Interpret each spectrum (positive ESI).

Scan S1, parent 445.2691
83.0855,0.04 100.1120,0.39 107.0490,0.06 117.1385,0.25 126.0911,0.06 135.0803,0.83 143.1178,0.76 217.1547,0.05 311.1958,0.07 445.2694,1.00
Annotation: Ion C25H37N2O5+, likely [M+H]+ of C25H36N2O5; structure open. Estimated probability 0.98. It comes off at 3.2 min.
Peak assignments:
- 83.0855 C6H11+
- 100.1120 C6H14N+
- 107.0490 C7H7O+
- 117.1385 C6H17N2+
- 126.0911 C7H12NO+
- 135.0803 C9H11O+
- 143.1178 C7H15N2O+
- 217.1547 C10H21N2O3+
- 311.1958 C16H27N2O4+
- 445.2694 precursor
Structure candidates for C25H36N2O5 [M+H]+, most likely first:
- CC(C)(c1ccc(O)cc1)c1ccc(OCC(O)COC(=O)NCCCCCCN)cc1 (in silico): 21%
- none of these: 79%

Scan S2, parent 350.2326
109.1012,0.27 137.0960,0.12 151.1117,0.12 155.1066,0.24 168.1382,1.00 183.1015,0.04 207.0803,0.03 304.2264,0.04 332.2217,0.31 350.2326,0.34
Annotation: Ion formula C20H32NO4+; adduct and structure open. Estimated probability 1.00. It comes off at 3.7 min.
Peak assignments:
- 109.1012 C8H13+
- 137.0960 C9H13O+
- 151.1117 C10H15O+
- 155.1066 C9H15O2+
- 168.1382 C10H18NO+
- 183.1015 C10H15O3+
- 304.2264 C19H30NO2+ loss of CH2O2
- 332.2217 C20H30NO3+ loss of H2O
- 350.2326 precursor

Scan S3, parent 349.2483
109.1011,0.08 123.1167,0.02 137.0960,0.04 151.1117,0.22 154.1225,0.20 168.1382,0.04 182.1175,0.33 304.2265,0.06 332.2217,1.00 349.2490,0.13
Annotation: Ion formula C20H33N2O3+; adduct and structure open. Estimated probability 0.97. It comes off at 3.3 min.
Peak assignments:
- 109.1011 C8H13+
- 151.1117 C10H15O+
- 154.1225 C9H16NO+
- 182.1175 C10H16NO2+
- 304.2265 C19H30NO2+ loss of CH3NO
- 332.2217 C20H30NO3+ loss of NH3
- 349.2490 precursor

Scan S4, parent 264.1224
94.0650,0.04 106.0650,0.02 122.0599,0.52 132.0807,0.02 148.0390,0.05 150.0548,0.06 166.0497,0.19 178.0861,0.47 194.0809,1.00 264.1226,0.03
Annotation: Ion formula C14H18NO4+; adduct and structure open. Estimated probability 0.99. It comes off at 3.2 min.
Peak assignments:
- 94.0650 C6H8N+
- 122.0599 C7H8NO+
- 148.0390 C8H6NO2+
- 150.0548 C8H8NO2+
- 166.0497 C8H8NO3+ loss of C6H10O
- 178.0861 C10H12NO2+ loss of C4H6O2
- 194.0809 C10H12NO3+ loss of C4H6O
- 264.1226 precursor

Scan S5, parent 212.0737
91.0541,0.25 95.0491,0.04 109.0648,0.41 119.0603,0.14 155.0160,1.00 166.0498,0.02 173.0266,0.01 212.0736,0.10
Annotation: Ion formula C10H14NO2S+; adduct and structure open. Estimated probability 0.99. It comes off at 3.6 min.
Peak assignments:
- 91.0541 C7H7+
- 109.0648 C7H9O+
- 155.0160 C7H7O2S+ loss of C3H7N
- 212.0736 precursor

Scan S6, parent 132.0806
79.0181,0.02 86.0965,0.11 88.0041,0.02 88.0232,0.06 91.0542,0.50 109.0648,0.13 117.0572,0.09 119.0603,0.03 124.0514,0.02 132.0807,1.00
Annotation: Ion formula C9H10N+; adduct and structure open. Likely class: Benzene and substituted derivatives. Estimated probability 0.99. It comes off at 3.7 min.
Peak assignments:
- 91.0542 C7H7+ loss of C2H3N
- 117.0572 C8H7N+•
- 132.0807 precursor

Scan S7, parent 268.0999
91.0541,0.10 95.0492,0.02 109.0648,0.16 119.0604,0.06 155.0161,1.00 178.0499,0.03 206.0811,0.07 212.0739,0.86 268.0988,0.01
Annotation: Ion formula C13H18NO3S+; adduct and structure open. Likely class: Benzene and substituted derivatives. Estimated probability 0.91. It comes off at 3.6 min.
Peak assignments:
- 91.0541 C7H7+
- 109.0648 C7H9O+
- 155.0161 C7H7O2S+
- 206.0811 C11H12NO3+ loss of C2H6S
- 212.0739 C10H14NO2S+ loss of C3H4O
- 268.0988 precursor
Structure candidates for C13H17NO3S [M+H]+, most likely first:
- N-(4-methylphenyl)sulfonyl-N-prop-2-enylpropanamide, C=CCN(C(=O)CC)S(=O)(=O)c1ccc(C)cc1: 40%
- none of these: 60%

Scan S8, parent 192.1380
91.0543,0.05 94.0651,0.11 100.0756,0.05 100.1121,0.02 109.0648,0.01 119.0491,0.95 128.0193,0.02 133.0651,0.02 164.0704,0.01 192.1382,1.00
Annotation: DEET, CCN(CC)C(=O)c1cccc(C)c1; C12H17NO, [M+H]+. No standard was run. Likely class: Benzene and substituted derivatives. Estimated probability 0.92. It comes off at 3.6 min.
Peak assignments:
- 91.0543 C7H7+ (piece *c1cccc(C)c1)
- 94.0651 C6H8N+ loss of C6H10O
- 100.0756 C5H10NO+ (piece *C(=O)N(CC)CC)
- 119.0491 C8H7O+ (piece *C(=O)c1cccc(C)c1)
- 192.1382 precursor
Structure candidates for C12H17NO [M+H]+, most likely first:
- DEET, CCN(CC)C(=O)c1cccc(C)c1: 92%
- none of these: 8%

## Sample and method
Organism: Homo sapiens
Acquired on: Q Exactive
Extract: methanol-water (1:1)
Clinical group: no disease reported
Material: tooth powder
Method: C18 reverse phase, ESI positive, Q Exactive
Title: phase2 1000 teeth
